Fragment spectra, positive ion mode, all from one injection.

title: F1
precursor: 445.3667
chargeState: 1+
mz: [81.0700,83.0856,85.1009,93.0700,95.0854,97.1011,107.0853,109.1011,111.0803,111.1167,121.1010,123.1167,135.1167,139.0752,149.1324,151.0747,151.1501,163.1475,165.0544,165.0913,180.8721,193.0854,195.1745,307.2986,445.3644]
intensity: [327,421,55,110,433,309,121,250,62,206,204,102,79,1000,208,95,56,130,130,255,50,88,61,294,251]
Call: The ion is C29H49O3+. Retention time: 421 s.
Peak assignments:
m/z 445.3644 C29H49O3+ precursor
m/z 307.2986 C21H39O+
m/z 195.1745 C13H23O+
m/z 193.0854 C11H13O3+
m/z 165.0913 C10H13O2+
m/z 165.0544 C9H9O3+
m/z 163.1475 C12H19+
m/z 151.0747 C9H11O2+
m/z 149.1324 C11H17+
m/z 139.0752 C8H11O2+
m/z 135.1167 C10H15+
m/z 123.1167 C9H15+
m/z 121.1010 C9H13+
m/z 111.1167 C8H15+
m/z 111.0803 C7H11O+
m/z 109.1011 C8H13+
m/z 107.0853 C8H11+
m/z 97.1011 C7H13+
m/z 95.0854 C7H11+
m/z 93.0700 C7H9+
m/z 85.1009 C6H13+
m/z 83.0856 C6H11+
m/z 81.0700 C6H9+

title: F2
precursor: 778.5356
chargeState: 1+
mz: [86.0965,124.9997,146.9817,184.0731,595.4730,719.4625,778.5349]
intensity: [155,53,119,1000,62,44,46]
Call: The ion is C42H78NNaO8P+. Likely class: Glycerophospholipids. Retention time: 448 s.
Peak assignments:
m/z 778.5349 C42H78NNaO8P+ precursor
m/z 719.4625 C39H69NaO8P+ loss of C3H9N
m/z 595.4730 C39H63O4+
m/z 146.9817 C2H5NaO4P+
m/z 86.0965 C5H12N+

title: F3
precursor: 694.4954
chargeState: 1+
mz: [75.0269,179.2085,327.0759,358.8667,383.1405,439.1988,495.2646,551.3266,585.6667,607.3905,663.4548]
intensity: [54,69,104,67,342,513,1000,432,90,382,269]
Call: No annotation. Retention time: 457 s.

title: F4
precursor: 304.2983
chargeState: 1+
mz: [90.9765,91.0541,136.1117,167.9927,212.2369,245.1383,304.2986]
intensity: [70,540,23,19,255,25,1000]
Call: Benzododecinium, CCCCCCCCCCCC[N+](C)(C)Cc1ccccc1 or a close isomer (C21H38N, [M]+). Likely class: Benzene and substituted derivatives. Retention time: 463 s.
Possible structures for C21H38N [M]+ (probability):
Benzododecinium, CCCCCCCCCCCC[N+](C)(C)Cc1ccccc1 (96%)
not listed (4%)
Peak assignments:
m/z 304.2986 C21H38N+ precursor
m/z 212.2369 C14H30N+ loss of C7H8
m/z 136.1117 C9H14N+
m/z 91.0541 C7H7+

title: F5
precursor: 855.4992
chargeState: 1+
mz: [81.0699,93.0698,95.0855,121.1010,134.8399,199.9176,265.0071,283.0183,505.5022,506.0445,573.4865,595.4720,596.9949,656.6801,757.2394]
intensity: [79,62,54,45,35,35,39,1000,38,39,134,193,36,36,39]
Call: [M+Na]+ of PI 34:3, C43H77O13P. This ion alone may not settle the call. Retention time: 464 s.
Peak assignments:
m/z 595.4720 C39H63O4+
m/z 283.0183 C6H13NaO9P+
m/z 121.1010 C9H13+
m/z 95.0855 C7H11+
m/z 93.0698 C7H9+
m/z 81.0699 C6H9+

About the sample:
Source: Cucumis melo and Bacillus subtilis
Acquired on: Q Exactive
Preparation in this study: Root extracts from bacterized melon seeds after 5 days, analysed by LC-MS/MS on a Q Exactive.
Sample: time: 5 days; material: seed root; setting: root position: inicio
Study: Bacterized roots 3
MassIVE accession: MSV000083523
